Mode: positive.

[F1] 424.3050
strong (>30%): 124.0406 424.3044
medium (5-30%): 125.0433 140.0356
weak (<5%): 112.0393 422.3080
Ion formula C24H42NO5+; adduct and structure open. Retention 5.9 min.
Peaks: 124.0406 C6H6NO2+; 140.0356 C6H6NO3+; 424.3044 precursor

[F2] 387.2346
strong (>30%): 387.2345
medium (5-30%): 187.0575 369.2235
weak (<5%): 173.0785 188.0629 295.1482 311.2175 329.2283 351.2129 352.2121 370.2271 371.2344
Likely formula C18H36O7 ([M+Na]+, ion C18H36NaO7+). Retention 3.8 min.
Chance of each structure for C18H36O7 [M+Na]+: [(2R,3R,4R,5S)-2,3,4,5,6-pentahydroxyhexyl] dodecanoate, CCCCCCCCCCCC(=O)OCC(O)C(O)C(O)C(O)CO (0.30); CCCCCCCCCCCC(=O)OC(CO)C(O)C(O)C(O)CO (0.17); CCCCCCCCCCCC(=O)OC(C(O)CO)C(O)C(O)CO (0.08); not listed (0.45)
Peaks: 173.0785 C6H14NaO4+; 187.0575 C6H12NaO5+; 369.2235 C18H34NaO6+ loss of H2O; 387.2345 precursor

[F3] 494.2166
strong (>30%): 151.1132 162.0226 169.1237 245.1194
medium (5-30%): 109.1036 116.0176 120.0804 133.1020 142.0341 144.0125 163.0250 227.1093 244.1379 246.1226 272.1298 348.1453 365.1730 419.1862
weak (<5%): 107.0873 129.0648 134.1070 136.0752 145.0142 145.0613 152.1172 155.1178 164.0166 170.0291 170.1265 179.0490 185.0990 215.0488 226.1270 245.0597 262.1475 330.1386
Likely formula C20H35N3O9S ([M+H]+, ion C20H36N3O9S+). Class: Carboxylic acids and derivatives. Retention 2.9 min.
Chance of each structure for C20H35N3O9S [M+H]+: NC(CCC(=O)NC(CSC(CCCCCCCO)CC(=O)O)C(=O)NCC(=O)O)C(=O)O (in silico) (0.18); not listed (0.82)
Peaks: 116.0176 C4H6NOS+; 120.0804 C8H10N+; 133.1020 C10H13+; 142.0341 C2H8NO6+; 144.0125 C5H6NO2S+; 151.1132 C10H15O+; 162.0226 C5H8NO3S+; 169.1237 C10H17O2+; 170.0291 C3H8NO7+; 244.1379 C12H22NO2S+; 245.1194 C15H17O3+; 262.1475 C12H24NO3S+; 272.1298 C8H22N3O5S+; 419.1862 C18H31N2O7S+ loss of C2H5NO2

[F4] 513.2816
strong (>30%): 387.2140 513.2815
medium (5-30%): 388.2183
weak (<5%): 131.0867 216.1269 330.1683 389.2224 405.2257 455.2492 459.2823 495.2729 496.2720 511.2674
Likely formula C28H42O7 ([M+Na]+, ion C28H42NaO7+). Retention 4.7 min.
Peaks: 387.2140 C21H32NaO5+ loss of C7H10O2; 405.2257 C21H34NaO6+ loss of C7H8O; 513.2815 precursor

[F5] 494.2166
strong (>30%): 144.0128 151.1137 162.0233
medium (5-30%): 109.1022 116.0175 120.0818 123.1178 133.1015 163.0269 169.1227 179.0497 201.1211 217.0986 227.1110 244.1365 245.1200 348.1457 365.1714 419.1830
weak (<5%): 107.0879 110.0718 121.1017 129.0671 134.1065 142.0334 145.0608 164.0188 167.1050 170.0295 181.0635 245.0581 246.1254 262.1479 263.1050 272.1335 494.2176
Likely formula C20H35N3O9S ([M+H]+, ion C20H36N3O9S+). Retention 2.9 min.
Chance of each structure for C20H35N3O9S [M+H]+: NC(CCC(=O)NC(CSC(CCCCCCCO)CC(=O)O)C(=O)NCC(=O)O)C(=O)O (in silico) (0.18); not listed (0.82)
Peaks: 109.1022 C8H13+; 116.0175 C4H6NOS+; 120.0818 C8H10N+; 123.1178 C9H15+; 133.1015 C10H13+; 144.0128 C5H6NO2S+; 162.0233 C5H8NO3S+; 169.1227 C10H17O2+; 217.0986 C12H13N2O2+; 227.1110 C12H19O2S+; 244.1365 C12H22NO2S+; 245.0581 C12H9N2O4+; 262.1479 C12H24NO3S+; 263.1050 C13H15N2O4+; 365.1714 C18H25N2O6+ loss of C2H11NO3S; 494.2176 precursor

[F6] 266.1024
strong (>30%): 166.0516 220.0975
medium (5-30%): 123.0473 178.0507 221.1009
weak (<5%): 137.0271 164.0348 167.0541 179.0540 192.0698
Likely formula C13H15NO5 ([M+H]+, ion C13H16NO5+). Retention 3.1 min.
Chance of each structure for C13H15NO5 [M+H]+: CC(C)C(C(=O)O)N1Cc2c(O)cc(O)cc2C1=O (in silico) (0.13); Meyeroguilline A, O=C(O)CCCCN1Cc2c(O)cc(O)cc2C1=O (0.05); CCCC(C(=O)O)N1Cc2c(O)cc(O)cc2C1=O (in silico) (0.04); not listed (0.78)
Peaks: 166.0516 C8H8NO3+ loss of C5H8O2; 178.0507 C9H8NO3+ loss of C4H8O2; 220.0975 C12H14NO3+ loss of CH2O2

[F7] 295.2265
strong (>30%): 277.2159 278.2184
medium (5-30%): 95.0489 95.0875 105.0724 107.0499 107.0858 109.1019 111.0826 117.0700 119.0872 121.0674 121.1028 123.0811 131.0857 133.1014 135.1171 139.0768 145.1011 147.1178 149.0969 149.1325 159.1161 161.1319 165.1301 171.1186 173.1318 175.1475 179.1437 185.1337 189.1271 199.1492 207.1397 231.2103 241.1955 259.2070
Ion formula C18H31O3+; adduct and structure open. Retention 5.3 min.
Peaks: 95.0489 C6H7O+; 107.0499 C7H7O+ loss of C11H24O2; 107.0858 C8H11+ loss of C10H20O3; 109.1019 C8H13+ loss of C10H18O3; 117.0700 C9H9+ loss of C9H22O3; 123.0811 C8H11O+ loss of C10H20O2; 131.0857 C10H11+ loss of C8H20O3; 133.1014 C10H13+ loss of C8H18O3; 135.1171 C10H15+ loss of C8H16O3; 139.0768 C8H11O2+ loss of C10H20O; 145.1011 C11H13+ loss of C7H18O3; 147.1178 C11H15+ loss of C7H16O3; 149.0969 C10H13O+ loss of C8H18O2; 149.1325 C11H17+ loss of C7H14O3; 179.1437 C12H19O+ loss of C6H12O2; 199.1492 C15H19+ loss of C3H12O3; 207.1397 C13H19O2+ loss of C5H12O; 231.2103 C17H27+ loss of CH2O2 + H2O; 241.1955 C18H25+ loss of 3 H2O; 259.2070 C18H27O+ loss of 2 H2O; 277.2159 C18H29O2+ loss of H2O

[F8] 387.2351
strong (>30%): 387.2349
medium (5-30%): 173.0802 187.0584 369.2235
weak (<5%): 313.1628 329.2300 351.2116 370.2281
Likely formula C18H36O7 ([M+Na]+, ion C18H36NaO7+). Retention 3.8 min.
Chance of each structure for C18H36O7 [M+Na]+: [(2R,3R,4R,5S)-2,3,4,5,6-pentahydroxyhexyl] dodecanoate, CCCCCCCCCCCC(=O)OCC(O)C(O)C(O)C(O)CO (0.30); CCCCCCCCCCCC(=O)OC(CO)C(O)C(O)C(O)CO (0.17); CCCCCCCCCCCC(=O)OC(C(O)CO)C(O)C(O)CO (0.08); not listed (0.45)
Peaks: 187.0584 C6H12NaO5+; 329.2300 C16H34NaO5+ loss of C2H2O2; 369.2235 C18H34NaO6+ loss of H2O; 387.2349 precursor

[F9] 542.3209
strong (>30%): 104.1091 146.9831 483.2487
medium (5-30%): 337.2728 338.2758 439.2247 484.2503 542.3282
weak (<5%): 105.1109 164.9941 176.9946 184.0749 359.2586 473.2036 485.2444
Likely formula C26H50NO7P ([M+Na]+, ion C26H50NNaO7P+). Retention 5.8 min.
Peaks: 146.9831 C2H5NaO4P+; 439.2247 C21H37NaO6P+ loss of C5H13NO; 483.2487 C23H41NaO7P+ loss of C3H9N; 542.3282 precursor

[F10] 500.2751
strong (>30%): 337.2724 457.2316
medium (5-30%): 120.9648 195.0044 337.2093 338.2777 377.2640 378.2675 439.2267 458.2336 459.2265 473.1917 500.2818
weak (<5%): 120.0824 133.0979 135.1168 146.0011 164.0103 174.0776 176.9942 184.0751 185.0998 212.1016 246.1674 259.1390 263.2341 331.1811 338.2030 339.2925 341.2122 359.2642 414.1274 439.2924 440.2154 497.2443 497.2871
Likely formula C23H44NO7P ([M+Na]+, ion C23H44NNaO7P+). Retention 5.8 min.
Peaks: 146.0011 C4H5NO3P+; 195.0044 C3H9NaO6P+; 337.2724 C19H38NaO3+ loss of C4H6NO4P; 457.2316 C21H39NaO7P+ loss of C2H5N; 500.2818 precursor

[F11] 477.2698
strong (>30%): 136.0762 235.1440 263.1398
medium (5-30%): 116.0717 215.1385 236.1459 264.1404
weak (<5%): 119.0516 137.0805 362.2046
Likely formula C24H36N4O6 ([M+H]+, ion C24H37N4O6+). Retention 2.9 min.
Chance of each structure for C24H36N4O6 [M+H]+: CC(C)C(NC(=O)C(N)Cc1ccc(O)cc1)C(=O)NC(C(=O)N1CCCC1C(=O)O)C(C)C (in silico) (0.19); not listed (0.81)
Peaks: 116.0717 C5H10NO2+; 136.0762 C8H10NO+; 215.1385 C10H19N2O3+; 235.1440 C13H19N2O2+; 263.1398 C14H19N2O3+

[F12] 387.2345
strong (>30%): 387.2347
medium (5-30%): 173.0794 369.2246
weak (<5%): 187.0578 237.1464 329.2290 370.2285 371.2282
Likely formula C18H36O7 ([M+Na]+, ion C18H36NaO7+). Retention 3.8 min.
Chance of each structure for C18H36O7 [M+Na]+: [(2R,3R,4R,5S)-2,3,4,5,6-pentahydroxyhexyl] dodecanoate, CCCCCCCCCCCC(=O)OCC(O)C(O)C(O)C(O)CO (0.30); CCCCCCCCCCCC(=O)OC(CO)C(O)C(O)C(O)CO (0.17); CCCCCCCCCCCC(=O)OC(C(O)CO)C(O)C(O)CO (0.08); not listed (0.45)
Peaks: 173.0794 C6H14NaO4+; 187.0578 C6H12NaO5+; 237.1464 C12H22NaO3+ loss of C6H14O4; 329.2290 C16H34NaO5+ loss of C2H2O2; 369.2246 C18H34NaO6+ loss of H2O; 387.2347 precursor

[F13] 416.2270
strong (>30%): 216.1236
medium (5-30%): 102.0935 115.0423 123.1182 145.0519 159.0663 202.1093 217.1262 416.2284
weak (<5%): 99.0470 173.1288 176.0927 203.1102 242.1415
Likely formula C20H33NO8 ([M+H]+, ion C20H34NO8+). Retention 2.8 min.
Chance of each structure for C20H33NO8 [M+H]+: COC(=O)CCC(=O)OCCN1C(C)(C)CC(OC(=O)CCC(=O)O)CC1(C)C (in silico) (0.17); not listed (0.83)
Peaks: 123.1182 C9H15+; 159.0663 C7H11O4+; 202.1093 C9H16NO4+; 216.1236 C10H18NO4+; 416.2284 precursor

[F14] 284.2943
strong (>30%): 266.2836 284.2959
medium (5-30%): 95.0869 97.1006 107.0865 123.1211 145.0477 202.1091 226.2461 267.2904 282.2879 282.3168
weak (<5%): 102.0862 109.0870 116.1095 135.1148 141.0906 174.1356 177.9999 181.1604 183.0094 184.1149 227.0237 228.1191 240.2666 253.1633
Likely formula C18H37NO ([M+H]+, ion C18H38NO+). Retention 6.3 min.
Peaks: 95.0869 C7H11+ loss of C11H27NO; 97.1006 C7H13+ loss of C11H25NO; 107.0865 C8H11+ loss of C10H27NO; 266.2836 C18H36N+ loss of H2O; 284.2959 precursor

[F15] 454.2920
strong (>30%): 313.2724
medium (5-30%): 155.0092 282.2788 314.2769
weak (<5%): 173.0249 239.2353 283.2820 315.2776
Fragments are those of a lysophosphatidylethanolamine. Mass fits LPE 16:0, C21H44NO7P, as [M+H]+. Retention 6.0 min.
Peaks: 282.2788 C18H36NO+ loss of C3H9O6P

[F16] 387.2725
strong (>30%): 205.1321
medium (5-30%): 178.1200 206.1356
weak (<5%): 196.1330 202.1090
Ion formula C20H36N4NaO2+; adduct and structure open. Retention 3.5 min.
Peaks: 178.1200 C9H17NNaO+; 205.1321 C10H18N2NaO+ loss of C10H18N2O

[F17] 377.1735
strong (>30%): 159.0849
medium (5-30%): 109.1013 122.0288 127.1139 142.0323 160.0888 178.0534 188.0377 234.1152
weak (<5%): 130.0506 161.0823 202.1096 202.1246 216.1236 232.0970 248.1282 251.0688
Likely formula C16H28N2O6S ([M+H]+, ion C16H29N2O6S+). Retention 3.5 min.
Chance of each structure for C16H28N2O6S [M+H]+: CCCCCC(=O)CCSCC(NC(=O)CCC(N)C(=O)O)C(=O)O (in silico) (0.19); not listed (0.81)
Peaks: 109.1013 C8H13+; 130.0506 C5H8NO3+; 142.0323 C6H8NOS+; 159.0849 C8H15OS+; 178.0534 C6H12NO3S+ loss of C10H17NO3; 188.0377 C7H10NO3S+ loss of C9H19NO3; 234.1152 C10H20NO3S+ loss of C6H9NO3

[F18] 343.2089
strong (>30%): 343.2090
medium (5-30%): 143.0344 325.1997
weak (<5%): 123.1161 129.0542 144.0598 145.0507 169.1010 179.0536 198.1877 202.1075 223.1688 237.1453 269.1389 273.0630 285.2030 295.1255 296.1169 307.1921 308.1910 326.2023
Likely formula C16H32O6 ([M+Na]+, ion C16H32NaO6+). Retention 3.7 min.
Peaks: 129.0542 C6H9O3+; 143.0344 C6H7O4+; 237.1453 C12H22NaO3+ loss of C4H10O3; 285.2030 C14H30NaO4+ loss of C2H2O2; 325.1997 C16H30NaO5+ loss of H2O; 343.2090 precursor

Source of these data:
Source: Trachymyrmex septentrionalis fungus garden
Instrument: maXis
Study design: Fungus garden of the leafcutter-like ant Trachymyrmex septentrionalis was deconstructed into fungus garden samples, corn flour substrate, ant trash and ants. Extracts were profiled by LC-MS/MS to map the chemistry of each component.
Extract: dichloromethane:methanol 2:1
Method: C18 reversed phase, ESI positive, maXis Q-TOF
Material: fungus garden
Title: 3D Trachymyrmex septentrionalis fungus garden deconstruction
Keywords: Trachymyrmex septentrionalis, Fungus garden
